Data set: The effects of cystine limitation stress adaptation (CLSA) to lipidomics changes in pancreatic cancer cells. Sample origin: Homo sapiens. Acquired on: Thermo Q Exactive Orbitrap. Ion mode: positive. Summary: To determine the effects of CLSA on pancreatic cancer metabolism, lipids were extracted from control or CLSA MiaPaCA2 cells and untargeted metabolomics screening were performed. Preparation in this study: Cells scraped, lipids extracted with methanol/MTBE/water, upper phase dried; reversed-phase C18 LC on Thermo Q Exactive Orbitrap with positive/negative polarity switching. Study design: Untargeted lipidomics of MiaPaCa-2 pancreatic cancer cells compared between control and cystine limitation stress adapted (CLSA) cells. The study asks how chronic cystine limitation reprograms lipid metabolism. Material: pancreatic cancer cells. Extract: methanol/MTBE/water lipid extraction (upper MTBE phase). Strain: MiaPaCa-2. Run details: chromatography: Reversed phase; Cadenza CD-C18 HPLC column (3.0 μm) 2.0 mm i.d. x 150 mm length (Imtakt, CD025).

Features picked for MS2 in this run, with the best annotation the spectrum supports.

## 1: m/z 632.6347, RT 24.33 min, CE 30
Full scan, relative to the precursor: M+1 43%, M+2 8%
{266.2843, 100.00} = C18H36N+, {614.6235, 15.47} = C42H80NO+ (loss of H2O), {284.2949, 8.86} = C18H38NO+, {97.1017, 8.75} = C7H13+, {69.0706, 8.63} = C5H9+, {83.0862, 7.79} = C6H11+, {95.0861, 5.89} = C7H11+, {81.0706, 4.90} = C6H9+
ID: Composition C42H82NO2+; not identified further. Confidence 1.00.

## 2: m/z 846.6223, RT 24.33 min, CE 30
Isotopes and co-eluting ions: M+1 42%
{661.6133, 100.00} = C43H81O4+ (loss of C3H8NO6P), {95.0861, 71.04} = C7H11+, {83.0862, 56.10} = C6H11+, {81.0706, 54.30} = C6H9+, {71.0863, 50.83} = C5H11+, {97.1017, 47.71} = C7H13+, {109.1016, 44.29} = C8H13+, {69.0707, 40.70} = C5H9+, {85.1018, 40.36} = C6H13+, {67.0550, 28.71} = C5H7+, {184.0735, 27.98}, {123.1171, 25.85} = C9H15+, {111.1172, 25.29} = C8H15+, {121.1015, 23.93} = C9H13+
ID: phosphatidylserine; PS 40:1; C46H88NO10P; [M+H]+.

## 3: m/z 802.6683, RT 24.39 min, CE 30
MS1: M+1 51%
{184.0735, 100.00} = C5H15NO4P+, {86.0971, 5.63} = C5H12N+
ID: [M+H]+ of PC O-38:1, C46H92NO7P (rule-based lipid annotation).

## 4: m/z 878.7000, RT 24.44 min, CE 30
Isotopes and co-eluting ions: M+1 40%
{184.0735, 100.00} = C5H15NO4P+, {86.0971, 6.42} = C5H12N+
ID: [M+H]+ of PC O-44:5, C52H96NO7P. Confidence 0.98.

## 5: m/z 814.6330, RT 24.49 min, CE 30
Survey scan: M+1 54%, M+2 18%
{184.0735, 100.00} = C5H15NO4P+, {673.6135, 32.47} = C44H81O4+ (loss of C2H8NO4P), {95.0861, 30.64} = C7H11+, {83.0862, 24.73} = C6H11+, {69.0707, 24.50} = C5H9+, {97.1017, 24.29} = C7H13+, {81.0706, 21.39} = C6H9+, {109.1016, 18.60} = C8H13+, {111.1173, 14.23} = C8H15+, {135.1171, 11.85} = C10H15+, {57.0708, 11.65} = C4H9+, {67.0550, 11.25} = C5H7+, {121.1015, 10.82} = C9H13+, {185.0770, 9.67}
ID: Composition C46H89NO8P+; not identified further. Confidence 0.99.

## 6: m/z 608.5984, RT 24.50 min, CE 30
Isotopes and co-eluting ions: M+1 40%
{250.2531, 100.00} = C17H32N+, {264.2687, 52.39} = C18H34N+, {102.1282, 34.74} = C6H16N+, {236.2373, 19.29} = C16H30N+, {268.2639, 15.73} = C17H34NO+, {238.2528, 11.60} = C16H32N+, {74.0972, 10.25} = C4H12N+, {60.0817, 9.56}, {85.1019, 9.39} = C6H13+, {57.0708, 8.48} = C4H9+, {282.2791, 8.26} = C18H36NO+, {88.1127, 7.93} = C5H14N+, {71.0863, 7.03} = C5H11+, {95.0862, 6.26} = C7H11+
ID: ceramide; Cer 39:1;O2; C39H77NO3; [M+H]+.

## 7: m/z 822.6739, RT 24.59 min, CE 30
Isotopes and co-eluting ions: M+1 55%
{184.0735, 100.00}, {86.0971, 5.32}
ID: Not annotated.

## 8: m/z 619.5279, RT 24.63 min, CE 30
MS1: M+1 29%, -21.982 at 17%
{619.5278, 100.00} = C37H72NaO5+ precursor, {313.2737, 24.69} = C19H37O3+, {341.3048, 13.82} = C21H41O3+, {102.1283, 10.91}, {95.0860, 8.32} = C7H11+, {71.0864, 5.86} = C5H11+, {57.0707, 3.27} = C4H9+, {335.2558, 2.99} = C19H36NaO3+, {59.0612, 2.90}, {85.1018, 2.15} = C6H13+, {74.0973, 2.00}, {88.1127, 1.96}, {97.1018, 1.95} = C7H13+, {335.2910, 1.59} = C20H40NaO2+
ID: Likely formula C37H72O5 ([M+Na]+, ion C37H72NaO5+). Likely class: Glycerolipids. Confidence 0.97.

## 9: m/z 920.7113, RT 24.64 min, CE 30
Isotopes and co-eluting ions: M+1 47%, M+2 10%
{184.0735, 100.00} = C5H15NO4P+, {86.0971, 6.89} = C5H12N+
ID: Likely formula C54H98NO8P ([M+H]+, ion C54H99NO8P+). Likely class: Glycerophospholipids. Confidence 0.99.

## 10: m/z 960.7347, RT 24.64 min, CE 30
{264.2687, 100.00} = C18H34N+, {250.2531, 43.38} = C17H32N+, {282.2794, 13.93} = C18H36NO+, {252.2688, 10.75} = C17H34N+, {268.2636, 5.97} = C17H34NO+, {238.2531, 4.24} = C16H32N+
ID: Likely formula C53H101NO13 ([M+H]+, ion C53H102NO13+). Likely class: Sphingolipids. Confidence 0.97.

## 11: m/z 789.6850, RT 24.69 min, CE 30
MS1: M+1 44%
{184.0735, 100.00} = C5H15NO4P+, {86.0971, 5.40} = C5H12N+
ID: Likely formula C45H93N2O6P ([M+H]+, ion C45H94N2O6P+). Confidence 0.97.

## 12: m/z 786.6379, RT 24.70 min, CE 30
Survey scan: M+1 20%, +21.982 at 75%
{184.0735, 100.00} = C5H15NO4P+, {83.0862, 61.67} = C6H11+, {97.1017, 57.32} = C7H13+, {69.0707, 53.76} = C5H9+, {57.0708, 34.59} = C4H9+, {111.1173, 25.61} = C8H15+, {71.0863, 25.56} = C5H11+, {102.1282, 24.95} = C6H16N+, {88.1127, 22.85} = C5H14N+, {85.1018, 19.15} = C6H13+, {55.0551, 16.92} = C4H7+, {95.0861, 15.05} = C7H11+, {81.0706, 12.98} = C6H9+, {109.1016, 11.56} = C8H13+
ID: Ion formula probably C45H89NO7P+. Likely class: Glycerophospholipids. Confidence 0.78.

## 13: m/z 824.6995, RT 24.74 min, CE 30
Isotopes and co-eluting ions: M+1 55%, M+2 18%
{264.2687, 100.00} = C18H34N+, {184.0735, 16.97}, {282.2793, 11.82} = C18H36NO+, {252.2687, 10.91} = C17H34N+, {278.2844, 9.24} = C19H36N+
ID: Fragments are those of a hexosylceramide. Mass fits HexCer 18:1;O2/25:1, C49H93NO8, as [M+H]+.

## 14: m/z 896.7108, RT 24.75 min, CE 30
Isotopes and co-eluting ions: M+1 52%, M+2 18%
{184.0735, 100.00} = C5H15NO4P+, {86.0971, 6.59} = C5H12N+
ID: Lipid: PC 44:3 (C52H98NO8P, [M+H]+). Sum composition; the individual chains are not resolved.

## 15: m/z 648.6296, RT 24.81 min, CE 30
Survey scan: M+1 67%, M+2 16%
{264.2687, 100.00} = C18H34N+, {282.2794, 15.86} = C18H36NO+, {252.2688, 12.22} = C17H34N+, {102.1283, 10.58} = C6H16N+
ID: Lipid: Cer 18:1;O2/24:1 (C42H81NO3, [M+H]+).

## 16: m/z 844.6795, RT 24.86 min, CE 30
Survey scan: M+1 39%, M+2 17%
{184.0735, 100.00} = C5H15NO4P+, {86.0971, 7.04} = C5H12N+
ID: Fragments are those of a phosphatidylcholine. Mass fits PC 40:1, C48H94NO8P, as [M+H]+.

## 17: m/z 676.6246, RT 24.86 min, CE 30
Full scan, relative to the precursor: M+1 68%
{57.0708, 100.00} = C4H9+, {71.0863, 86.67} = C5H11+, {343.2997, 70.85} = C24H39O+, {85.1019, 69.14} = C6H13+, {102.1282, 64.84}, {417.3365, 61.08}, {95.0861, 54.83} = C7H11+, {57.0344, 50.68} = C3H5O+, {81.0705, 50.00} = C6H9+, {121.1014, 43.26} = C9H13+, {88.1127, 39.94}, {109.1016, 38.57} = C8H13+, {75.0448, 35.99} = C3H7O2+, {67.0549, 35.91} = C5H7+
ID: Composition C43H82NO4+; not identified further. Confidence 0.96.

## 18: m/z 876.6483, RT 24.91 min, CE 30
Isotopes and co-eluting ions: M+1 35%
{95.0861, 100.00} = C7H11+, {81.0706, 94.43} = C6H9+, {71.0863, 93.95} = C5H11+, {735.6290, 86.62} = C49H83O4+ (loss of C2H8NO4P), {91.0549, 69.58} = C7H7+, {85.1018, 68.55} = C6H13+, {93.0705, 63.38} = C7H9+, {67.0550, 59.38} = C5H7+, {79.0549, 58.15} = C6H7+, {109.1016, 54.88} = C8H13+, {105.0704, 53.96} = C8H9+, {131.0857, 48.88} = C10H11+, {119.0859, 47.34} = C9H11+, {83.0862, 47.09} = C6H11+
ID: Composition C51H91NO8P+; not identified further. Likely class: Glycerophospholipids. Confidence 0.99.

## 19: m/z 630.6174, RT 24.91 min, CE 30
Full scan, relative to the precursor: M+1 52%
{264.2685, 100.00} = C18H34N+, {282.2790, 16.67} = C18H36NO+, {252.2686, 12.29} = C17H34N+
ID: Fragments are those of a ceramide. Mass fits Cer 18:1;O2/24:1, C42H81NO3, as [M+H-H2O]+.

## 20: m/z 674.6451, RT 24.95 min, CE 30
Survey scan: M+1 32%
{262.2531, 100.00} = C18H32N+, {264.2686, 20.98} = C18H34N+, {280.2637, 12.07} = C18H34NO+, {250.2533, 10.72} = C17H32N+, {102.1283, 5.58} = C6H16N+
ID: Composition C44H84NO3+; not identified further. Confidence 1.00.

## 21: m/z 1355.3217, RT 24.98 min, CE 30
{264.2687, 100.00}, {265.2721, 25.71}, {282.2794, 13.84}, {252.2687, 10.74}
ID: No annotation.

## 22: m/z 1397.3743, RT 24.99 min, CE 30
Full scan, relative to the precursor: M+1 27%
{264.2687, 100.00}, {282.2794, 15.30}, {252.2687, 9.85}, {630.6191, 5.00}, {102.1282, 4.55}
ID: No annotation.

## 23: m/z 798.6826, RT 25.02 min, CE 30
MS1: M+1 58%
{264.2686, 100.00} = C18H34N+, {250.2530, 69.78} = C17H32N+, {252.2686, 12.17} = C17H34N+, {282.2792, 11.47} = C18H36NO+, {268.2635, 8.67} = C17H34NO+, {184.0736, 8.30}, {238.2529, 7.94} = C16H32N+, {71.0863, 5.48} = C5H11+, {102.1283, 4.24} = C6H16N+
ID: Fragments are those of a hexosylceramide. Mass fits HexCer 41:1;O2, C47H91NO8, as [M+H]+.

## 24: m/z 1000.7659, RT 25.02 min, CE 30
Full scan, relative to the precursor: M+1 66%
{264.2686, 100.00} = C18H34N+, {282.2792, 12.72} = C18H36NO+, {252.2686, 10.43} = C17H34N+
ID: Likely formula C56H105NO13 ([M+H]+, ion C56H106NO13+). Confidence 1.00.

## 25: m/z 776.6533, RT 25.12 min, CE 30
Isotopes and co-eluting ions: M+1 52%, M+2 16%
{184.0735, 100.00} = C5H15NO4P+, {102.1282, 5.64} = C6H16N+, {86.0971, 5.12} = C5H12N+
ID: [M+H]+ of PC O-36:0, C44H90NO7P (rule-based lipid annotation).

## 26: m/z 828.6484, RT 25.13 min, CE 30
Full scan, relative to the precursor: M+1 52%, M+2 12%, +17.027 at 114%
{184.0735, 100.00} = C5H15NO4P+, {687.6290, 54.44} = C45H83O4+ (loss of C2H8NO4P), {95.0861, 44.31} = C7H11+, {97.1017, 37.38} = C7H13+, {83.0862, 36.79} = C6H11+, {81.0705, 36.18} = C6H9+, {69.0706, 29.59} = C5H9+, {109.1016, 27.27} = C8H13+, {349.3463, 17.50} = C24H45O+, {67.0550, 16.70} = C5H7+, {111.1172, 16.39} = C8H15+, {135.1169, 15.19} = C10H15+, {121.1015, 14.54} = C9H13+, {123.1171, 13.96} = C9H15+
ID: Composition C47H91NO8P+; not identified further. Confidence 0.99.

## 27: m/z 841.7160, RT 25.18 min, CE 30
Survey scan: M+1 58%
{184.0735, 100.00} = C5H15NO4P+, {86.0971, 6.19} = C5H12N+
ID: Fragments are those of a sphingomyelin. Mass fits SM 44:2;O2, C49H97N2O6P, as [M+H]+.

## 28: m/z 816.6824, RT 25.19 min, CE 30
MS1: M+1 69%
{184.0734, 100.00} = C5H15NO4P+, {102.1282, 7.29} = C6H16N+, {86.0970, 4.69} = C5H12N+
ID: [M+H]+ of PC O-39:1, C47H94NO7P (rule-based lipid annotation).

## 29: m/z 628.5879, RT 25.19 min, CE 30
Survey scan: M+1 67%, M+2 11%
{85.1018, 100.00} = C6H13+, {102.1282, 88.82}, {593.5509, 86.18} = C38H73O4+ (loss of H2O + NH3), {71.0863, 86.08} = C5H11+, {95.0860, 77.73} = C7H11+, {327.2895, 75.73} = C20H39O3+, {341.3058, 69.58} = C21H41O3+, {57.0708, 63.23} = C4H9+, {83.0861, 53.37} = C6H11+, {60.0816, 47.46}, {81.0706, 45.53} = C6H9+, {97.1016, 43.14} = C7H13+, {109.1015, 31.74} = C8H13+, {88.1126, 18.85}
ID: Composition C38H78NO5+; not identified further. Likely class: Glycerolipids. Confidence 1.00.

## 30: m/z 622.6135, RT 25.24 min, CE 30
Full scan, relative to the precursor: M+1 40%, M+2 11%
{264.2686, 100.00} = C18H34N+, {236.2374, 40.72} = C16H30N+, {282.2793, 14.62} = C18H36NO+, {252.2687, 13.11} = C17H34N+, {254.2479, 5.83} = C16H32NO+, {250.2530, 4.63} = C17H32N+, {224.2376, 4.30} = C15H30N+
ID: Fragments are those of a ceramide. Mass fits Cer 40:1;O2, C40H79NO3, as [M+H]+.

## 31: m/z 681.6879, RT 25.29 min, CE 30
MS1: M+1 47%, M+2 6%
{264.2686, 100.00} = C18H34N+, {59.0612, 25.46} = C2H7N2+, {282.2791, 14.26} = C18H36NO+, {236.2373, 12.34} = C16H30N+, {252.2685, 8.91} = C17H34N+
ID: Best formula C43H88N2O3 as [M+H]+; not identified further.

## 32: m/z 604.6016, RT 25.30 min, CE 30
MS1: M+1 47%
{264.2685, 100.00} = C18H34N+, {282.2791, 15.69} = C18H36NO+, {252.2686, 12.12} = C17H34N+, {236.2373, 9.86} = C16H30N+
ID: Level 3: Cer 18:1;O2/22:0 | C40H79NO3 | [M+H-H2O]+.

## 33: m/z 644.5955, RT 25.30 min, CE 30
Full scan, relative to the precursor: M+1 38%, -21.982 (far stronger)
{644.5953, 100.00} = C40H79NNaO3+ precursor, {278.2842, 7.16} = C19H36N+, {102.1282, 3.22} = C6H16N+, {88.1128, 0.67} = C5H14N+, {296.2950, 0.66} = C19H38NO+, {69.0706, 0.54} = C5H9+
ID: [M+Na]+ of Cer 40:1;O2, C40H79NO3. Another ion of the same compound would help confirm this. Confidence 0.92.
